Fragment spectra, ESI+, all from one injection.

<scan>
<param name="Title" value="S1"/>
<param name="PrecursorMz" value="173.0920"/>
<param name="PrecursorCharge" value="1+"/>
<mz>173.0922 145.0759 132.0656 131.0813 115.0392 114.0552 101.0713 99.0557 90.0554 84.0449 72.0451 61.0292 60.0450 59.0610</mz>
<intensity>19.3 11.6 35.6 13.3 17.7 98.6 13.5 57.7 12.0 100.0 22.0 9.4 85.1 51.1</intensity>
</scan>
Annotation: Ion formula C7H13N2O3+; adduct and structure open. Retention 0.2 min.
Annotated peaks: 173.0922 = precursor | 132.0656 = C5H10NO3+ | 131.0813 = C5H11N2O2+ | 115.0392 = C5H7O3+ | 114.0552 = C5H8NO2+ | 101.0713 = C4H9N2O+ | 99.0557 = C4H7N2O+ | 90.0554 = C3H8NO2+ | 84.0449 = C4H6NO+ | 72.0451 = C3H6NO+ | 61.0292 = C2H5O2+ | 60.0450 = C2H6NO+ | 59.0610 = C2H7N2+

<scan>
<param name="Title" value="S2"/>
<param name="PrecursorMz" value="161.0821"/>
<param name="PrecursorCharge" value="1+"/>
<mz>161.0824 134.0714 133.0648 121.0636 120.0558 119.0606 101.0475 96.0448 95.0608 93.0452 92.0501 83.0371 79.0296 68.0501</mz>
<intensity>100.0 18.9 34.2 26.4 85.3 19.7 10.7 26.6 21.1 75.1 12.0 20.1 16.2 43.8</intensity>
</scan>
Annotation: Ion formula C8H9N4+; adduct and structure open. Retention 0.2 min.
Annotated peaks: 161.0824 = precursor | 134.0714 = C7H8N3+ | 121.0636 = C6H7N3+• | 120.0558 = C6H6N3+ | 119.0606 = C7H7N2+ | 95.0608 = C5H7N2+ | 93.0452 = C5H5N2+ | 92.0501 = C6H6N+ | 79.0296 = C4H3N2+ | 68.0501 = C4H6N+

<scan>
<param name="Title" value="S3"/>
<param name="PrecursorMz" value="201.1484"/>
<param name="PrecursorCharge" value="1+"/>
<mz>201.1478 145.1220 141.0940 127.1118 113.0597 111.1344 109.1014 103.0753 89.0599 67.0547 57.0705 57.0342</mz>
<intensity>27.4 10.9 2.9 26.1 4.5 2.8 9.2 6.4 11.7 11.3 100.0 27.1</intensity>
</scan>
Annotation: Ion formula C11H21O3+; adduct and structure open. Retention 0.6 min.
Annotated peaks: 201.1478 = precursor | 145.1220 = C8H17O2+ | 127.1118 = C8H15O+ | 113.0597 = C6H9O2+ | 109.1014 = C8H13+ | 103.0753 = C5H11O2+ | 67.0547 = C5H7+ | 57.0705 = C4H9+ | 57.0342 = C3H5O+

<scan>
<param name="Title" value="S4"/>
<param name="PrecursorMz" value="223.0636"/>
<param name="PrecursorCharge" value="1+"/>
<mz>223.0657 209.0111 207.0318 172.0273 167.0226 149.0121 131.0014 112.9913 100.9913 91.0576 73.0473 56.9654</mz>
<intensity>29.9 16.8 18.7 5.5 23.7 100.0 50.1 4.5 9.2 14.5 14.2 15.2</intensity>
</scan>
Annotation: No confident match or formula. Retention 0.6 min.

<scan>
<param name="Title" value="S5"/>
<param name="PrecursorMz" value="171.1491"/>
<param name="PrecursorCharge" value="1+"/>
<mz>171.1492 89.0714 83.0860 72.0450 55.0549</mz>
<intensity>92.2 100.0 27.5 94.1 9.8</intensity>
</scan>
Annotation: Ion C9H19N2O+, likely [M+H]+ of C9H18N2O; structure open. Retention 0.6 min.
Structure candidates for C9H18N2O [M+H]+, most likely first: 28% 3-Cyclohexyl-1,1-dimethylurea, CN(C)C(=O)NC1CCCCC1 | 72% other
Annotated peaks: 171.1492 = precursor | 89.0714 = C3H9N2O+ | 83.0860 = C6H11+ | 72.0450 = C3H6NO+ | 55.0549 = C4H7+

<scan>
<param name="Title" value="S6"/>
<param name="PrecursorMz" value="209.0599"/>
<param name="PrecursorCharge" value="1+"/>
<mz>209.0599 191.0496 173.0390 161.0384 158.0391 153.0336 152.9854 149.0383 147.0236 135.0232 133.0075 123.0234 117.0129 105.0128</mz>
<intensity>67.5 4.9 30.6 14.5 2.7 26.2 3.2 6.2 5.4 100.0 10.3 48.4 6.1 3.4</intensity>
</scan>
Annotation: Level 4: C14H9O2+. Retention 0.7 min.

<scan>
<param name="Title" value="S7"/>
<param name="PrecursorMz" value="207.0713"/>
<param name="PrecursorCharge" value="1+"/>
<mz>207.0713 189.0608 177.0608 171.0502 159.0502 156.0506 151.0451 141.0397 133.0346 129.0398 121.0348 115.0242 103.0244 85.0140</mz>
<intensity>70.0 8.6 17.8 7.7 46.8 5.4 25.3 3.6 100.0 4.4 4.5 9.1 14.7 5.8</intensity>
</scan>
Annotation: Unassigned. Retention 0.8 min.

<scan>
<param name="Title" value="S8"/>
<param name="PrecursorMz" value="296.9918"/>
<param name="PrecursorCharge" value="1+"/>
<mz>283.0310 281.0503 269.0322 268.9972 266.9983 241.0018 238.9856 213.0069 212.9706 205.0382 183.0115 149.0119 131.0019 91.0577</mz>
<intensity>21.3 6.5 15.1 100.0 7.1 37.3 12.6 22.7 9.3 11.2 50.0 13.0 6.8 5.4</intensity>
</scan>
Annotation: No annotation. Retention 0.8 min.

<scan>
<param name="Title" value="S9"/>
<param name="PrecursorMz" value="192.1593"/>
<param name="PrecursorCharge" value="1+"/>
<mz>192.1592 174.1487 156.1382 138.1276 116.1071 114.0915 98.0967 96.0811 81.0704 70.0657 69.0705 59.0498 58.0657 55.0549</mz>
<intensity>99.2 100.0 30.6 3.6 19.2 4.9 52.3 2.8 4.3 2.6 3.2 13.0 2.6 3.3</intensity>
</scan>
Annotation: Neutral formula C9H21NO3 ([M+H]+); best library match Triisopropanolamine, SMILES CC(O)CN(CC(C)O)CC(C)O. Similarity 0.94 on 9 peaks. Retention 1.0 min.
Annotated peaks: 192.1592 = precursor | 174.1487 = C9H20NO2+ | 156.1382 = C9H18NO+ | 138.1276 = C9H16N+ | 116.1071 = C6H14NO+ | 114.0915 = C6H12NO+ | 98.0967 = C6H12N+ | 96.0811 = C6H10N+ | 81.0704 = C6H9+ | 59.0498 = C3H7O+

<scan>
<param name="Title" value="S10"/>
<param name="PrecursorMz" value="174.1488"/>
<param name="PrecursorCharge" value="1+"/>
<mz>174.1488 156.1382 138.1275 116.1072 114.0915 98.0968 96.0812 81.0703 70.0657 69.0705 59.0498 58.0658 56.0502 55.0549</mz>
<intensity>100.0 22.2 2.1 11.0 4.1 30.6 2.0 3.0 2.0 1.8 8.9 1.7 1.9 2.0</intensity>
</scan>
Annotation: Ion formula C9H20NO2+; adduct and structure open. Co-elutes with S9, which gives this ion as a fragment: possibly formed in the source. Retention 1.0 min.
Annotated peaks: 174.1488 = precursor | 156.1382 = C9H18NO+ | 138.1275 = C9H16N+ | 116.1072 = C6H14NO+ | 114.0915 = C6H12NO+ | 98.0968 = C6H12N+ | 96.0812 = C6H10N+ | 81.0703 = C6H9+ | 70.0657 = C4H8N+ | 69.0705 = C5H9+ | 59.0498 = C3H7O+ | 58.0658 = C3H8N+ | 56.0502 = C3H6N+ | 55.0549 = C4H7+

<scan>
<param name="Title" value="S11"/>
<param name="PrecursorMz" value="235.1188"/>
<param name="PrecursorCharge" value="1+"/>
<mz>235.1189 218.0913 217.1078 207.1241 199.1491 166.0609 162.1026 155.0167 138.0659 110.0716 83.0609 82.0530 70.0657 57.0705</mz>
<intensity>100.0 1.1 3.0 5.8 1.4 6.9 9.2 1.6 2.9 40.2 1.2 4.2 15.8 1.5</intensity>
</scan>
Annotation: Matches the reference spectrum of Cyclo(his-pro). Formula C11H14N4O2, ion [M+H]+, structure C1(=O)C(Cc2cnc[nH]2)NC(=O)C2CCCN12. Retention 1.0 min.
Annotated peaks: 235.1189 = precursor | 217.1078 = C11H13N4O+ | 207.1241 = C10H15N4O+ | 166.0609 = C7H8N3O2+ | 162.1026 = C9H12N3+ | 138.0659 = C6H8N3O+ | 110.0716 = C5H8N3+ | 70.0657 = C4H8N+

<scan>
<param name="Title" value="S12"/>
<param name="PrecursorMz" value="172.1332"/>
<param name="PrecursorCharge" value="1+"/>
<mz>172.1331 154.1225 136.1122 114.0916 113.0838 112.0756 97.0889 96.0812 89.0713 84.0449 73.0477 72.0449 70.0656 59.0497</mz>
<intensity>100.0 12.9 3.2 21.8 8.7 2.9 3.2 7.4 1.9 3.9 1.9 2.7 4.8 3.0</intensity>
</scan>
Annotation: Ion formula C9H18NO2+; adduct and structure open. Retention 1.2 min.
Annotated peaks: 172.1331 = precursor | 154.1225 = C9H16NO+ | 136.1122 = C9H14N+ | 114.0916 = C6H12NO+ | 112.0756 = C6H10NO+ | 96.0812 = C6H10N+ | 84.0449 = C4H6NO+ | 72.0449 = C3H6NO+ | 70.0656 = C4H8N+ | 59.0497 = C3H7O+

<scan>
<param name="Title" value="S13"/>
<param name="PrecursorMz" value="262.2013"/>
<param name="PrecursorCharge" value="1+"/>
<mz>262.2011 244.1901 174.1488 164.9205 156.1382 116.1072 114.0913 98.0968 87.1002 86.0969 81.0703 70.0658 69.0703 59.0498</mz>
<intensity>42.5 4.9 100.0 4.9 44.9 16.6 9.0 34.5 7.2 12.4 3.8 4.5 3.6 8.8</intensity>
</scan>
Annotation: Ion C13H28NO4+, likely [M+H]+ of C13H27NO4; structure open. Retention 1.2 min.
Annotated peaks: 262.2011 = precursor | 174.1488 = C9H20NO2+ | 156.1382 = C9H18NO+ | 116.1072 = C6H14NO+ | 114.0913 = C6H12NO+ | 98.0968 = C6H12N+ | 86.0969 = C5H12N+ | 70.0658 = C4H8N+ | 59.0498 = C3H7O+

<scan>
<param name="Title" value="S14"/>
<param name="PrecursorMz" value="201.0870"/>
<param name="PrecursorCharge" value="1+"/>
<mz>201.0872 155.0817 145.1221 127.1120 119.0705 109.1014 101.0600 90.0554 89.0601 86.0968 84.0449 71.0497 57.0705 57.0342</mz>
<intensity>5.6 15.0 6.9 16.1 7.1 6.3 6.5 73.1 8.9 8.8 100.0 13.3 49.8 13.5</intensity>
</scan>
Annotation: Ion formula C8H13N2O4+; adduct and structure open. Retention 1.2 min.
Annotated peaks: 201.0872 = precursor | 155.0817 = C7H11N2O2+ | 119.0705 = C5H11O3+ | 101.0600 = C5H9O2+ | 90.0554 = C3H8NO2+ | 89.0601 = C4H9O2+ | 86.0968 = C5H12N+ | 84.0449 = C4H6NO+ | 71.0497 = C4H7O+ | 57.0705 = C4H9+ | 57.0342 = C3H5O+

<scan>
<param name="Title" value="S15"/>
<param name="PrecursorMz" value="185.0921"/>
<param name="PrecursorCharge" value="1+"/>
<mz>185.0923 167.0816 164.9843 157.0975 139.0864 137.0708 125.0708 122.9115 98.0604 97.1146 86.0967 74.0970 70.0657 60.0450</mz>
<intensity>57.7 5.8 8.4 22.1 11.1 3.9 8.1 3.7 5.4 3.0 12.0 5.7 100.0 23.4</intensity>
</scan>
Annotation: Ion formula C8H13N2O3+; adduct and structure open. Retention 1.2 min.
Structure candidates for C8H12N2O3 [M+H]+, most likely first: 47% O=C1NC(CO)C(=O)N2CCCC12 | 53% other
Annotated peaks: 185.0923 = precursor | 167.0816 = C8H11N2O2+ | 157.0975 = C7H13N2O2+ | 139.0864 = C7H11N2O+ | 125.0708 = C6H9N2O+ | 98.0604 = C5H8NO+ | 86.0967 = C5H12N+ | 70.0657 = C4H8N+ | 60.0450 = C2H6NO+

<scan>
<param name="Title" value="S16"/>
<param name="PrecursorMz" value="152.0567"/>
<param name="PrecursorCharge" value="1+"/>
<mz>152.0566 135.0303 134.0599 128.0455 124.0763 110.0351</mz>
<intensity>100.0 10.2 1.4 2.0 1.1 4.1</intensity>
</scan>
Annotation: Ion formula C5H6N5O+; adduct and structure open. Retention 1.2 min.
Annotated peaks: 152.0566 = precursor | 135.0303 = C5H3N4O+ | 110.0351 = C4H4N3O+

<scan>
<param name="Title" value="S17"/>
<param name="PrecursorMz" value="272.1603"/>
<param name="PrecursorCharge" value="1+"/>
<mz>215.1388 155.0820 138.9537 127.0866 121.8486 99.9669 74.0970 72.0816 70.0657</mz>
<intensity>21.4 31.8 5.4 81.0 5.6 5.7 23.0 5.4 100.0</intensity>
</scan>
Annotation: Ion formula C12H22N3O4+; adduct and structure open. Possibly formed in the source. Retention 1.2 min.
Annotated peaks: 215.1388 = C10H19N2O3+ | 155.0820 = C7H11N2O2+ | 127.0866 = C6H11N2O+ | 74.0970 = C4H12N+ | 72.0816 = C4H10N+ | 70.0657 = C4H8N+

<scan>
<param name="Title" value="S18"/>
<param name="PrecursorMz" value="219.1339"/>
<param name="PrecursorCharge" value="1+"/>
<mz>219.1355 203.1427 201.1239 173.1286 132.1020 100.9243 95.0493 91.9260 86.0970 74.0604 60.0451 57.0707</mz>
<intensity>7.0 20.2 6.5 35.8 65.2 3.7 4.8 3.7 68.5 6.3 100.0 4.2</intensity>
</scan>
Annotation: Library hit: Serylleucine; C9H18N2O4; [M+H]+; CC(C)CC(NC(=O)C(N)CO)C(=O)O. Stereochemistry is not determined. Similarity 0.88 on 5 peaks. Retention 1.3 min.
Annotated peaks: 219.1355 = precursor | 201.1239 = C9H17N2O3+ | 173.1286 = C8H17N2O2+ | 132.1020 = C6H14NO2+ | 86.0970 = C5H12N+ | 60.0451 = C2H6NO+

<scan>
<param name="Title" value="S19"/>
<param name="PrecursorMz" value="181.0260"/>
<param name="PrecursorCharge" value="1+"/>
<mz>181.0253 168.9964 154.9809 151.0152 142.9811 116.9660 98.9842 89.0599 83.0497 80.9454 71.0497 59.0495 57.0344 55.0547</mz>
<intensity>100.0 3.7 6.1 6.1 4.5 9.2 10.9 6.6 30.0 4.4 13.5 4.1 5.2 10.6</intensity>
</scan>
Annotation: Ion formula C5H10O5P+; adduct and structure open. Retention 1.3 min.
Structure candidates for C5H9O5P [M+H]+, most likely first: 30% O=P12OCC(CO)(CO1)CO2 | 6% O=P1(O)OCC2(COC2)CO1 (in silico) | 64% other
Annotated peaks: 181.0253 = precursor | 151.0152 = C4H8O4P+ | 98.9842 = H4O4P+ | 89.0599 = C4H9O2+ | 83.0497 = C5H7O+ | 71.0497 = C4H7O+ | 59.0495 = C3H7O+ | 57.0344 = C3H5O+ | 55.0547 = C4H7+

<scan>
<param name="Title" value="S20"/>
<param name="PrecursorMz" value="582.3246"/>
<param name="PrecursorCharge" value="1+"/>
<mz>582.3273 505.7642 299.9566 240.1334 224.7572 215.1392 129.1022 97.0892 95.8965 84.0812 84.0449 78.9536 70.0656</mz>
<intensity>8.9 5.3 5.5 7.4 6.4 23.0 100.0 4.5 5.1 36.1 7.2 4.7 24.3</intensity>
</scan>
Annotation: Ion C26H44N7O8+, likely [M+H]+ of C26H43N7O8; structure open. Retention 1.3 min.
Structure candidates for C26H43N7O8 [M+H]+, most likely first: 21% CC(C)C(NC(=O)C1CCCN1C(=O)C(CCCCN)NC(=O)C(CCC(N)=O)NC(=O)C1CCC(=O)N1)C(=O)O (in silico) | 79% other
Annotated peaks: 582.3273 = precursor | 215.1392 = C10H19N2O3+ | 129.1022 = C6H13N2O+ | 84.0812 = C5H10N+ | 84.0449 = C4H6NO+ | 70.0656 = C4H8N+

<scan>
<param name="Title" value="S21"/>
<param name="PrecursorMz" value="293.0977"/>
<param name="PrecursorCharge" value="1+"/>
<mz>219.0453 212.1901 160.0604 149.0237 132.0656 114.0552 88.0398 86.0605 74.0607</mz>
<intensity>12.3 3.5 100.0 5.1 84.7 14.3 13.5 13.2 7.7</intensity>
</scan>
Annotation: [M+H]+, C10H16N2O8, O=C(O)CN(CCN(CC(=O)O)CC(=O)O)CC(=O)O, EDTA [level 2]. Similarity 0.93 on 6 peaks. Retention 1.3 min.
Annotated peaks: 160.0604 = C6H10NO4+ from *CCN(CC(=O)O)CC(=O)O | 132.0656 = C5H10NO3+ | 114.0552 = C5H8NO2+ | 88.0398 = C3H6NO2+ | 86.0605 = C4H8NO+ | 74.0607 = C3H8NO+

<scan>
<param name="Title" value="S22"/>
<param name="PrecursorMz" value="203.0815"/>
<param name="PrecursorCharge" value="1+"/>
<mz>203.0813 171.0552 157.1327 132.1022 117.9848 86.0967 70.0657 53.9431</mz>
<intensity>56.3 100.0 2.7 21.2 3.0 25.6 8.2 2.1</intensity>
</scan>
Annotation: Ion formula C11H11N2O2+; adduct and structure open. Retention 1.3 min.
Annotated peaks: 203.0813 = precursor | 171.0552 = C10H7N2O+

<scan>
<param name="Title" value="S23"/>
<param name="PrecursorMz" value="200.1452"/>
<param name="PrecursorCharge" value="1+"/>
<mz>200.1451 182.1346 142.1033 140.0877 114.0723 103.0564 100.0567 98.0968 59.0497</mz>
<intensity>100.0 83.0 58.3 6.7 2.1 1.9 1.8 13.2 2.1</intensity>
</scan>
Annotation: Putatively Triisopropanolamine borate (C9H18BNO3, [M+H]+): O1B2OC(C)CN(CC1C)CC(C)O2. Retention 1.4 min.

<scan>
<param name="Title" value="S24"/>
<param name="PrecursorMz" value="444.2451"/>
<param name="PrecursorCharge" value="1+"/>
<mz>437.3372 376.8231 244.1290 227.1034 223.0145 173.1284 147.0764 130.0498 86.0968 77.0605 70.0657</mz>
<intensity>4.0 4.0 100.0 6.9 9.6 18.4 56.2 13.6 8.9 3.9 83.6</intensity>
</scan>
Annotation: Ion C19H34N5O7+, likely [M+H]+ of C19H33N5O7; structure open. Retention 1.5 min.
Annotated peaks: 244.1290 = C10H18N3O4+ | 227.1034 = C10H15N2O4+ | 173.1284 = C8H17N2O2+ | 147.0764 = C5H11N2O3+ | 130.0498 = C5H8NO3+ | 86.0968 = C5H12N+ | 70.0657 = C4H8N+

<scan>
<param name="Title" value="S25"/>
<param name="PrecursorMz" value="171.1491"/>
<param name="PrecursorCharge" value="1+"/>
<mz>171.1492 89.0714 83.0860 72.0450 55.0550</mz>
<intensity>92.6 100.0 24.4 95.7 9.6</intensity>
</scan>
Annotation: Ion C9H19N2O+, likely [M+H]+ of C9H18N2O; structure open. Retention 1.9 min.
Structure candidates for C9H18N2O [M+H]+, most likely first: 28% 3-Cyclohexyl-1,1-dimethylurea, CN(C)C(=O)NC1CCCCC1 | 72% other
Annotated peaks: 171.1492 = precursor | 89.0714 = C3H9N2O+ | 83.0860 = C6H11+ | 72.0450 = C3H6NO+ | 55.0550 = C4H7+

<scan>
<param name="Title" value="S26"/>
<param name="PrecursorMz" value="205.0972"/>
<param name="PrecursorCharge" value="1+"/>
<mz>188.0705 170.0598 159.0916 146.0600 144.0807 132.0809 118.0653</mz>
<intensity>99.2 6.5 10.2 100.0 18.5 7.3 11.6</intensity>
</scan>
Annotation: Neutral formula C11H12N2O2 ([M+H]+); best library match Tryptophan, SMILES C(=O)(O)C(N)Cc1c[nH]c2ccccc12. Could also be O=C(O)CNCc1c[nH]c2ccccc12. Retention 2.1 min.
Annotated peaks: 188.0705 = C11H10NO2+ | 170.0598 = C11H8NO+ | 159.0916 = C10H11N2+ | 146.0600 = C9H8NO+ | 144.0807 = C10H10N+ | 132.0809 = C9H10N+ | 118.0653 = C8H8N+

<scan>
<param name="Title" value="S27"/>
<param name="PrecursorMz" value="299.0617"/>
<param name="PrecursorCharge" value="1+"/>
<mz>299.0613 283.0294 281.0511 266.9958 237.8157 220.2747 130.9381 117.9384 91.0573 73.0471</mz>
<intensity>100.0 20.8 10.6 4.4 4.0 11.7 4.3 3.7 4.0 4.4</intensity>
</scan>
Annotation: Unassigned. Retention 2.1 min.

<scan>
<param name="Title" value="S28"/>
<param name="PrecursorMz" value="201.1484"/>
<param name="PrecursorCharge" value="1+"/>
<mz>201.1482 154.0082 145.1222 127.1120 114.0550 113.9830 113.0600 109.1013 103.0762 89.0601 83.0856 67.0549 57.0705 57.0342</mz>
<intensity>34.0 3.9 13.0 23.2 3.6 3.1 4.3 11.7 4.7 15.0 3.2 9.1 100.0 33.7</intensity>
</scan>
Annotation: Ion formula C11H21O3+; adduct and structure open. Retention 2.2 min.
Annotated peaks: 201.1482 = precursor | 145.1222 = C8H17O2+ | 127.1120 = C8H15O+ | 113.0600 = C6H9O2+ | 109.1013 = C8H13+ | 103.0762 = C5H11O2+ | 67.0549 = C5H7+ | 57.0705 = C4H9+ | 57.0342 = C3H5O+

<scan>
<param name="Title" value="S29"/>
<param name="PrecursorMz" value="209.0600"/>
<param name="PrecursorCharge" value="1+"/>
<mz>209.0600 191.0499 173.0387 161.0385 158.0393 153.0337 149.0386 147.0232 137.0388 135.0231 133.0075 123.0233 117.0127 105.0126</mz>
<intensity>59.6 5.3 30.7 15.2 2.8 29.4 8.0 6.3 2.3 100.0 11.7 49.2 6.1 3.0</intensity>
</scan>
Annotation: Level 4: C14H9O2+. Retention 2.2 min.

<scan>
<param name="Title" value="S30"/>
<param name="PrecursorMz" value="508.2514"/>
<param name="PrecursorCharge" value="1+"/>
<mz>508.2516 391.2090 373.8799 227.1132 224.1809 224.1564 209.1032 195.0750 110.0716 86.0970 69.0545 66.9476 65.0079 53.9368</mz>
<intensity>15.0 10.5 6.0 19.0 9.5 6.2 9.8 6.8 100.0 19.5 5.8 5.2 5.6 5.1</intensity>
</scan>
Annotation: Ion C22H34N7O7+, likely [M+H]+ of C22H33N7O7; structure open. Likely class: Polypeptides. Retention 2.3 min.
Structure candidates for C22H33N7O7 [M+H]+, most likely first: 21% CCC(C)C(NC(=O)CNC(=O)C1CCC(=O)N1)C(=O)NC(Cc1cnc[nH]1)C(=O)NC(C)C(=O)O (in silico) | 79% other
Annotated peaks: 508.2516 = precursor | 391.2090 = C18H27N6O4+ | 227.1132 = C8H19O7+ | 110.0716 = C5H8N3+ | 86.0970 = C5H12N+

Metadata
Mass spectrometer: Q Exactive HF
Preparation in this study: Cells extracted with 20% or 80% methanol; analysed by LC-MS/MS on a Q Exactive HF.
Run type: medium control
Extract: 20% methanol
Medium: BG11
Project: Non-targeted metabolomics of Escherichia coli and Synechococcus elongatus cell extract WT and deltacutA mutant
